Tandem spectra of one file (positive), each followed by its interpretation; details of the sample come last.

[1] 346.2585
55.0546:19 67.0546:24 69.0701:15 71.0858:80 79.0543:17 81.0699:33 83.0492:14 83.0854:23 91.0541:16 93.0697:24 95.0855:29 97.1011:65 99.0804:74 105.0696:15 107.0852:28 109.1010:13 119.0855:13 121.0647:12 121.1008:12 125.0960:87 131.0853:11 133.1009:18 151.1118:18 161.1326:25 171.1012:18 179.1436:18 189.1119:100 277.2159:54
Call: Ion formula C18H36NO5+; adduct and structure open. RT = 351 s.
Assigned peaks: 189.1119 C9H17O4+; 179.1436 C12H19O+; 171.1012 C9H15O3+; 161.1326 C12H17+; 151.1118 C10H15O+; 133.1009 C10H13+; 131.0853 C10H11+; 125.0960 C8H13O+; 121.1008 C9H13+; 121.0647 C8H9O+; 119.0855 C9H11+; 109.1010 C8H13+; 107.0852 C8H11+; 105.0696 C8H9+; 99.0804 C6H11O+; 97.1011 C7H13+; 95.0855 C7H11+; 93.0697 C7H9+; 91.0541 C7H7+; 83.0854 C6H11+; 83.0492 C5H7O+; 81.0699 C6H9+; 79.0543 C6H7+; 71.0858 C5H11+; 69.0701 C5H9+; 67.0546 C5H7+; 55.0546 C4H7+

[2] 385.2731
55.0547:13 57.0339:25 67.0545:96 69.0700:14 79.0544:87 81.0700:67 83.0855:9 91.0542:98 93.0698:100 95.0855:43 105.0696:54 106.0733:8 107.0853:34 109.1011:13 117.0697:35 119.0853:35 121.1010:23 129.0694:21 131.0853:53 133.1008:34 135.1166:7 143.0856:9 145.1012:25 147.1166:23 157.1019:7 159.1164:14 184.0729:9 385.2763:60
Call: Unknown. RT = 351 s

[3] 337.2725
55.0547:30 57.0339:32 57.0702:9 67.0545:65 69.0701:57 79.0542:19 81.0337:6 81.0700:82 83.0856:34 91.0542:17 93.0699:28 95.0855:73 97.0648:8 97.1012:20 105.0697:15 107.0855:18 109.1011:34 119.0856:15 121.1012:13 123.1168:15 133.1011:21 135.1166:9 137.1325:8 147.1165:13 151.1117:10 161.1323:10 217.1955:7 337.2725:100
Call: Ion formula C21H37O3+; adduct and structure open. May be an in-source fragment. RT = 352 s.
Assigned peaks: 337.2725 C21H37O3+ precursor; 217.1955 C16H25+; 161.1323 C12H17+; 151.1117 C10H15O+; 147.1165 C11H15+; 137.1325 C10H17+; 135.1166 C10H15+; 133.1011 C10H13+; 123.1168 C9H15+; 121.1012 C9H13+; 119.0856 C9H11+; 109.1011 C8H13+; 107.0855 C8H11+; 105.0697 C8H9+; 97.1012 C7H13+; 97.0648 C6H9O+; 95.0855 C7H11+; 93.0699 C7H9+; 91.0542 C7H7+; 83.0856 C6H11+; 81.0700 C6H9+; 81.0337 C5H5O+; 79.0542 C6H7+; 69.0701 C5H9+; 67.0545 C5H7+; 57.0702 C4H9+; 57.0339 C3H5O+; 55.0547 C4H7+

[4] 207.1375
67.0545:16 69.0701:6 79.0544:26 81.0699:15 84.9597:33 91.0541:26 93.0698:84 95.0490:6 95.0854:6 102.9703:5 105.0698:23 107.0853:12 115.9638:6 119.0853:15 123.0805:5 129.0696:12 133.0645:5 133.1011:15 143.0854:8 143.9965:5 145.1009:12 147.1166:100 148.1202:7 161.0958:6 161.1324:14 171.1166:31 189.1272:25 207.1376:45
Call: Ion formula C13H19O2+; adduct and structure open. RT = 352 s.
Assigned peaks: 207.1376 C13H19O2+ precursor; 189.1272 C13H17O+; 171.1166 C13H15+; 161.1324 C12H17+; 161.0958 C11H13O+; 147.1166 C11H15+; 145.1009 C11H13+; 143.0854 C11H11+; 133.1011 C10H13+; 133.0645 C9H9O+; 129.0696 C10H9+; 123.0805 C8H11O+; 119.0853 C9H11+; 107.0853 C8H11+; 105.0698 C8H9+; 95.0854 C7H11+; 95.0490 C6H7O+; 93.0698 C7H9+; 91.0541 C7H7+; 81.0699 C6H9+; 79.0544 C6H7+; 69.0701 C5H9+; 67.0545 C5H7+

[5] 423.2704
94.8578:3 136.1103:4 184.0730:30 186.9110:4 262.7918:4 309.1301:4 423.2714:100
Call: No confident match or formula. RT = 354 s

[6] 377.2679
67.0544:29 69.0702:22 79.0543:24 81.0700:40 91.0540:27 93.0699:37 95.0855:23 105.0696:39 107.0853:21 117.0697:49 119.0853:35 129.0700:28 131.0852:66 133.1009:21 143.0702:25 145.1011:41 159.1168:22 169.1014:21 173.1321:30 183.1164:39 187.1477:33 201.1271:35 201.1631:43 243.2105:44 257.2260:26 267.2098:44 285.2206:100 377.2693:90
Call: Ion formula C23H37O4+; adduct and structure open. RT = 355 s.
Assigned peaks: 377.2693 C23H37O4+ precursor; 285.2206 C20H29O+; 267.2098 C20H27+; 257.2260 C19H29+; 243.2105 C18H27+; 201.1631 C15H21+; 201.1271 C14H17O+; 187.1477 C14H19+; 183.1164 C14H15+; 173.1321 C13H17+; 169.1014 C13H13+; 159.1168 C12H15+; 145.1011 C11H13+; 143.0702 C7H11O3+; 133.1009 C10H13+; 131.0852 C10H11+; 129.0700 C10H9+; 119.0853 C9H11+; 117.0697 C9H9+; 107.0853 C8H11+; 105.0696 C8H9+; 95.0855 C7H11+; 93.0699 C7H9+; 91.0540 C7H7+; 81.0700 C6H9+; 79.0543 C6H7+; 69.0702 C5H9+; 67.0544 C5H7+

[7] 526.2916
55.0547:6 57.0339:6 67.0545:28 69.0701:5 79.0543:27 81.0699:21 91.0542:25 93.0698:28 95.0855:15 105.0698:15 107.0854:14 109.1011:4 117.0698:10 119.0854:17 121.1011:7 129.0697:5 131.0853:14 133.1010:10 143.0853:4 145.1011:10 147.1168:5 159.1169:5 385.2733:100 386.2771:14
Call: [M+H]+ of LPE 22:6, C27H44NO7P (rule-based lipid annotation). The chain is known only by its carbons and double bonds. RT = 356 s.
Assigned peaks: 385.2733 C25H37O3+; 159.1169 C12H15+; 147.1168 C11H15+; 145.1011 C11H13+; 143.0853 C11H11+; 133.1010 C10H13+; 131.0853 C10H11+; 129.0697 C10H9+; 121.1011 C9H13+; 119.0854 C9H11+; 117.0698 C9H9+; 109.1011 C8H13+; 107.0854 C8H11+; 105.0698 C8H9+; 95.0855 C7H11+; 93.0698 C7H9+; 91.0542 C7H7+; 81.0699 C6H9+; 79.0543 C6H7+; 69.0701 C5H9+; 67.0545 C5H7+; 57.0339 C3H5O+; 55.0547 C4H7+

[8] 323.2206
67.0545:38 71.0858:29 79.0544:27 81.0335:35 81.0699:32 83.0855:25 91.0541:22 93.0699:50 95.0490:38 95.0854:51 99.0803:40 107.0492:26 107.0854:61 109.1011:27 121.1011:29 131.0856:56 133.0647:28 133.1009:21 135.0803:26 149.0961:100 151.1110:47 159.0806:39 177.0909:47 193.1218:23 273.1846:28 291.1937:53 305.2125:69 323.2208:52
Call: Ion formula C19H31O4+; adduct and structure open. RT = 358 s.
Assigned peaks: 323.2208 C19H31O4+ precursor; 273.1846 C18H25O2+; 193.1218 C12H17O2+; 177.0909 C11H13O2+; 159.0806 C11H11O+; 151.1110 C10H15O+; 149.0961 C10H13O+; 135.0803 C9H11O+; 133.1009 C10H13+; 133.0647 C9H9O+; 131.0856 C10H11+; 121.1011 C9H13+; 109.1011 C8H13+; 107.0854 C8H11+; 107.0492 C7H7O+; 99.0803 C6H11O+; 95.0854 C7H11+; 95.0490 C6H7O+; 93.0699 C7H9+; 91.0541 C7H7+; 83.0855 C6H11+; 81.0699 C6H9+; 81.0335 C5H5O+; 79.0544 C6H7+; 71.0858 C5H11+; 67.0545 C5H7+

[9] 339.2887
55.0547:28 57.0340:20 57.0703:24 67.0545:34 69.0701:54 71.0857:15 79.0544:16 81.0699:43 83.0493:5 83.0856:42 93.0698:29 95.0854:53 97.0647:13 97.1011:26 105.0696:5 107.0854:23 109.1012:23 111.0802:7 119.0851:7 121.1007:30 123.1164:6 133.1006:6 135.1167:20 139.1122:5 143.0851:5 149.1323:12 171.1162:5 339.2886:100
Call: Likely formula C21H40O4 ([M+H-H2O]+, ion C21H39O3+). Class: Glycerolipids. RT = 363 s.
Assigned peaks: 339.2886 C21H39O3+ precursor; 171.1162 C13H15+; 149.1323 C11H17+; 143.0851 C11H11+; 139.1122 C9H15O+; 135.1167 C10H15+; 133.1006 C10H13+; 123.1164 C9H15+; 121.1007 C9H13+; 119.0851 C9H11+; 111.0802 C7H11O+; 109.1012 C8H13+; 107.0854 C8H11+; 105.0696 C8H9+; 97.1011 C7H13+; 97.0647 C6H9O+; 95.0854 C7H11+; 93.0698 C7H9+; 83.0856 C6H11+; 83.0493 C5H7O+; 81.0699 C6H9+; 79.0544 C6H7+; 71.0857 C5H11+; 69.0701 C5H9+; 67.0545 C5H7+; 57.0703 C4H9+; 57.0340 C3H5O+; 55.0547 C4H7+

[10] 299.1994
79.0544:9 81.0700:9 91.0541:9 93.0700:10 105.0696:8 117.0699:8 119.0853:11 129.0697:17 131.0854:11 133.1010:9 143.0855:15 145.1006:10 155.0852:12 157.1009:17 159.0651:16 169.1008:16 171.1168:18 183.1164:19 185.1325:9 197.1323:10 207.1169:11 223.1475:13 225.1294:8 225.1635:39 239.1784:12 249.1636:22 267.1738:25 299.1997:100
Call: Ion formula C20H27O2+; adduct and structure open. RT = 363 s.
Assigned peaks: 299.1997 C20H27O2+ precursor; 267.1738 C19H23O+; 249.1636 C19H21+; 239.1784 C18H23+; 225.1635 C17H21+; 223.1475 C17H19+; 197.1323 C15H17+; 185.1325 C14H17+; 183.1164 C14H15+; 171.1168 C13H15+; 169.1008 C13H13+; 157.1009 C12H13+; 155.0852 C12H11+; 145.1006 C11H13+; 143.0855 C11H11+; 133.1010 C10H13+; 131.0854 C10H11+; 129.0697 C10H9+; 119.0853 C9H11+; 117.0699 C9H9+; 105.0696 C8H9+; 93.0700 C7H9+; 91.0541 C7H7+; 81.0700 C6H9+; 79.0544 C6H7+

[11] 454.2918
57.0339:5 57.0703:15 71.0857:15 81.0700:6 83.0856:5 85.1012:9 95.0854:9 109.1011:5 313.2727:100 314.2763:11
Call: lysophosphatidylethanolamine; LPE 16:0; C21H44NO7P; [M+H]+. RT = 364 s.
Assigned peaks: 313.2727 C19H37O3+; 109.1011 C8H13+; 95.0854 C7H11+; 85.1012 C6H13+; 83.0856 C6H11+; 81.0700 C6H9+; 71.0857 C5H11+; 57.0703 C4H9+; 57.0339 C3H5O+

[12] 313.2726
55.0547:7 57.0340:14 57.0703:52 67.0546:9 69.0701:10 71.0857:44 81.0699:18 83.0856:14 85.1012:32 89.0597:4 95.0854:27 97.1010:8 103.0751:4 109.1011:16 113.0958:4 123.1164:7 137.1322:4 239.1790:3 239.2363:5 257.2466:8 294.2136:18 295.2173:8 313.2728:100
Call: Ion formula C19H37O3+; adduct and structure open. Class: Glycerolipids. May be an in-source fragment. RT = 364 s.
Assigned peaks: 313.2728 C19H37O3+ precursor; 257.2466 C16H33O2+; 239.2363 C16H31O+; 137.1322 C10H17+; 123.1164 C9H15+; 113.0958 C7H13O+; 109.1011 C8H13+; 103.0751 C5H11O2+; 97.1010 C7H13+; 95.0854 C7H11+; 85.1012 C6H13+; 83.0856 C6H11+; 81.0699 C6H9+; 71.0857 C5H11+; 69.0701 C5H9+; 67.0546 C5H7+; 57.0703 C4H9+; 57.0340 C3H5O+; 55.0547 C4H7+

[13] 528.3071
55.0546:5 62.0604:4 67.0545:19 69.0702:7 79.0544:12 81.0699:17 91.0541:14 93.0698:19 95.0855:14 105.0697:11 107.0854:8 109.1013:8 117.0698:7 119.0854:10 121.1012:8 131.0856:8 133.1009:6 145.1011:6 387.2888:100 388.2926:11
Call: Level 3: LPE 22:5 | C27H46NO7P | [M+H]+. Double-bond position and branching are not determined. RT = 364 s.
Assigned peaks: 387.2888 C25H39O3+; 145.1011 C11H13+; 133.1009 C10H13+; 131.0856 C10H11+; 121.1012 C9H13+; 119.0854 C9H11+; 117.0698 C9H9+; 109.1013 C8H13+; 107.0854 C8H11+; 105.0697 C8H9+; 95.0855 C7H11+; 93.0698 C7H9+; 91.0541 C7H7+; 81.0699 C6H9+; 79.0544 C6H7+; 69.0702 C5H9+; 67.0545 C5H7+; 62.0604 C2H8NO+; 55.0546 C4H7+

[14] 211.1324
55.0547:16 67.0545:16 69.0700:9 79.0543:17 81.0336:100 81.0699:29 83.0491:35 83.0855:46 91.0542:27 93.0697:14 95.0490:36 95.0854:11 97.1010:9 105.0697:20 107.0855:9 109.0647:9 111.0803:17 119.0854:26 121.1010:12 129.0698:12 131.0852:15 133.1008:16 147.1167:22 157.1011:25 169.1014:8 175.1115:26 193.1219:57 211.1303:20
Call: Ion formula C12H19O3+; adduct and structure open. RT = 365 s.
Candidates for C12H18O3 [M+H]+, with the chance of each: 2-furan-octanoic acid, O=C(O)CCCCCCCc1ccco1 (0.33); other (0.67)
Assigned peaks: 211.1303 C12H19O3+ precursor; 193.1219 C12H17O2+; 175.1115 C12H15O+; 157.1011 C12H13+; 147.1167 C11H15+; 133.1008 C10H13+; 131.0852 C10H11+; 129.0698 C10H9+; 121.1010 C9H13+; 119.0854 C9H11+; 111.0803 C7H11O+; 109.0647 C7H9O+; 107.0855 C8H11+; 105.0697 C8H9+; 97.1010 C7H13+; 95.0854 C7H11+; 95.0490 C6H7O+; 93.0697 C7H9+; 91.0542 C7H7+; 83.0855 C6H11+; 83.0491 C5H7O+; 81.0699 C6H9+; 81.0336 C5H5O+; 79.0543 C6H7+; 69.0700 C5H9+; 67.0545 C5H7+; 55.0547 C4H7+

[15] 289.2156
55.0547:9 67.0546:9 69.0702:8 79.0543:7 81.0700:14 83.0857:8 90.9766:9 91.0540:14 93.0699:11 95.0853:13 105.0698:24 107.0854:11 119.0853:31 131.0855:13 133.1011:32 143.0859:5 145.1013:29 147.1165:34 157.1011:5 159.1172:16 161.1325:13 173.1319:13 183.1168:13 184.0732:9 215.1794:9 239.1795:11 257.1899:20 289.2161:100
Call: Ion formula C19H29O2+; adduct and structure open. RT = 367 s.
Assigned peaks: 289.2161 C19H29O2+ precursor; 257.1899 C18H25O+; 239.1795 C18H23+; 215.1794 C16H23+; 173.1319 C13H17+; 161.1325 C12H17+; 159.1172 C12H15+; 157.1011 C12H13+; 147.1165 C11H15+; 145.1013 C11H13+; 143.0859 C11H11+; 133.1011 C10H13+; 131.0855 C10H11+; 119.0853 C9H11+; 107.0854 C8H11+; 105.0698 C8H9+; 95.0853 C7H11+; 93.0699 C7H9+; 91.0540 C7H7+; 83.0857 C6H11+; 81.0700 C6H9+; 79.0543 C6H7+; 69.0702 C5H9+; 67.0546 C5H7+; 55.0547 C4H7+

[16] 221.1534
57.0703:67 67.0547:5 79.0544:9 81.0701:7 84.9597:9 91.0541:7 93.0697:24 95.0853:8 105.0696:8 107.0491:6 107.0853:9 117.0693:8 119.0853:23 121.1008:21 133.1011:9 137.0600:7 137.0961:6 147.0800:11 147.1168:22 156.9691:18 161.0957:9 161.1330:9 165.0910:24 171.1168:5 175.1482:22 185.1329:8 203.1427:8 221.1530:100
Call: Ion formula C14H21O2+; adduct and structure open. RT = 368 s.
Assigned peaks: 221.1530 C14H21O2+ precursor; 203.1427 C14H19O+; 185.1329 C14H17+; 175.1482 C13H19+; 171.1168 C13H15+; 165.0910 C10H13O2+; 161.1330 C12H17+; 161.0957 C11H13O+; 147.1168 C11H15+; 147.0800 C10H11O+; 137.0961 C9H13O+; 137.0600 C8H9O2+; 133.1011 C10H13+; 121.1008 C9H13+; 119.0853 C9H11+; 117.0693 C9H9+; 107.0853 C8H11+; 107.0491 C7H7O+; 105.0696 C8H9+; 95.0853 C7H11+; 93.0697 C7H9+; 91.0541 C7H7+; 81.0701 C6H9+; 79.0544 C6H7+; 67.0547 C5H7+; 57.0703 C4H9+

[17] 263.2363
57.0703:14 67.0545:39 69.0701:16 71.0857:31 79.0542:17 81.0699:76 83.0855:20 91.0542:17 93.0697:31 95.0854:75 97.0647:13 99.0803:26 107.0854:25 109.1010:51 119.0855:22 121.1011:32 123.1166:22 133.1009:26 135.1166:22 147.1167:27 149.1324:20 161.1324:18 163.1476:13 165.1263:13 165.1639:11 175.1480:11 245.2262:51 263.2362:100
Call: Ion formula C18H31O+; adduct and structure open. Class: Fatty Acyls. RT = 370 s.
Assigned peaks: 263.2362 C18H31O+ precursor; 245.2262 C18H29+; 175.1480 C13H19+; 165.1639 C12H21+; 165.1263 C11H17O+; 163.1476 C12H19+; 161.1324 C12H17+; 149.1324 C11H17+; 147.1167 C11H15+; 135.1166 C10H15+; 133.1009 C10H13+; 123.1166 C9H15+; 121.1011 C9H13+; 119.0855 C9H11+; 109.1010 C8H13+; 107.0854 C8H11+; 99.0803 C6H11O+; 97.0647 C6H9O+; 95.0854 C7H11+; 93.0697 C7H9+; 91.0542 C7H7+; 83.0855 C6H11+; 81.0699 C6H9+; 79.0542 C6H7+; 71.0857 C5H11+; 69.0701 C5H9+; 67.0545 C5H7+; 57.0703 C4H9+

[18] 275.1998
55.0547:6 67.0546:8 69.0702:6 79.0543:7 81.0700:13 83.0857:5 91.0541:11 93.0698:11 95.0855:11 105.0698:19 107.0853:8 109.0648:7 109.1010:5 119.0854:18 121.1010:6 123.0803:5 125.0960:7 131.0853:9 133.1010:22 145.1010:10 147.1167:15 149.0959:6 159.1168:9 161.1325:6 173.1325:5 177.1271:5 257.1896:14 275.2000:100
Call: Ion formula C18H27O2+; adduct and structure open. Class: Fatty Acyls. RT = 371 s.
Assigned peaks: 275.2000 C18H27O2+ precursor; 257.1896 C18H25O+; 177.1271 C12H17O+; 173.1325 C13H17+; 161.1325 C12H17+; 159.1168 C12H15+; 149.0959 C10H13O+; 147.1167 C11H15+; 145.1010 C11H13+; 133.1010 C10H13+; 131.0853 C10H11+; 125.0960 C8H13O+; 123.0803 C8H11O+; 121.1010 C9H13+; 119.0854 C9H11+; 109.1010 C8H13+; 109.0648 C7H9O+; 107.0853 C8H11+; 105.0698 C8H9+; 95.0855 C7H11+; 93.0698 C7H9+; 91.0541 C7H7+; 83.0857 C6H11+; 81.0700 C6H9+; 79.0543 C6H7+; 69.0702 C5H9+; 67.0546 C5H7+; 55.0547 C4H7+

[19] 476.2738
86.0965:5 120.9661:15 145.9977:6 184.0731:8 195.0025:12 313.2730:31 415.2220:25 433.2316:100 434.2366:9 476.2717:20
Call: Lipid LPE 16:0 (C21H44NO7P, [M+Na]+), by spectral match. Class: lysophosphatidylethanolamine. RT = 371 s.
Assigned peaks: 476.2717 C21H44NNaO7P+ precursor; 433.2316 C19H39NaO7P+; 415.2220 C19H37NaO6P+; 313.2730 C19H37O3+; 195.0025 C3H9NaO6P+; 145.9977 C2H6NNaO3P+

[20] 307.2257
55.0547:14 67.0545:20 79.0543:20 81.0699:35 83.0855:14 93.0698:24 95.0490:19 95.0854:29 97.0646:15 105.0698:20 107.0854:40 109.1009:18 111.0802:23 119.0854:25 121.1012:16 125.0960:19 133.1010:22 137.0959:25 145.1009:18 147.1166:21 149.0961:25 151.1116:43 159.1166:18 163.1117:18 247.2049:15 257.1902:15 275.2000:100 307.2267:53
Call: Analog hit: FA 18:2;O3 | [M+H-2H2O]+ | delta +14.0157 | +CH2. That gives C19H31O3+. Suggests one more CH2 (methylated form or homolog). Treat the relationship as a lead only. RT = 371 s.
Assigned peaks: 307.2267 C19H31O3+ precursor; 275.2000 C18H27O2+; 257.1902 C18H25O+; 247.2049 C17H27O+; 163.1117 C11H15O+; 159.1166 C12H15+; 151.1116 C10H15O+; 149.0961 C10H13O+; 147.1166 C11H15+; 145.1009 C11H13+; 137.0959 C9H13O+; 133.1010 C10H13+; 125.0960 C8H13O+; 121.1012 C9H13+; 119.0854 C9H11+; 111.0802 C7H11O+; 109.1009 C8H13+; 107.0854 C8H11+; 105.0698 C8H9+; 97.0646 C6H9O+; 95.0854 C7H11+; 95.0490 C6H7O+; 93.0698 C7H9+; 83.0855 C6H11+; 81.0699 C6H9+; 79.0543 C6H7+; 67.0545 C5H7+; 55.0547 C4H7+

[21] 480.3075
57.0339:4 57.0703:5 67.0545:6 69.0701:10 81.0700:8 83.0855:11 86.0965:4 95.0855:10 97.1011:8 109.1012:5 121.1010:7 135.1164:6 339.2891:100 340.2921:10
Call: Fragments are those of a lysophosphatidylethanolamine. Mass fits LPE 18:1, C23H46NO7P, as [M+H]+. RT = 374 s.
Assigned peaks: 339.2891 C21H39O3+; 135.1164 C10H15+; 121.1010 C9H13+; 109.1012 C8H13+; 97.1011 C7H13+; 95.0855 C7H11+; 83.0855 C6H11+; 81.0700 C6H9+; 69.0701 C5H9+; 67.0545 C5H7+; 57.0703 C4H9+; 57.0339 C3H5O+

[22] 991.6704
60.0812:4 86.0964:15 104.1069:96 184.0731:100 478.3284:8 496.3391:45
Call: Ion formula C48H101N2O14P2+; adduct and structure open. Class: Glycerophospholipids. RT = 374 s.
Assigned peaks: 496.3391 C24H51NO7P+; 478.3284 C24H49NO6P+; 184.0731 C5H15NO4P+; 104.1069 C5H14NO+; 86.0964 C5H12N+; 60.0812 C3H10N+

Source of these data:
Source: Mus musculus
Mass spectrometer: Q Exactive
Preparation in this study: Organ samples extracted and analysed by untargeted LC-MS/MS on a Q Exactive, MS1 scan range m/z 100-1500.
Sample: sex: female; material: heart
Study: ABX 3D Mouse Plates 22-28
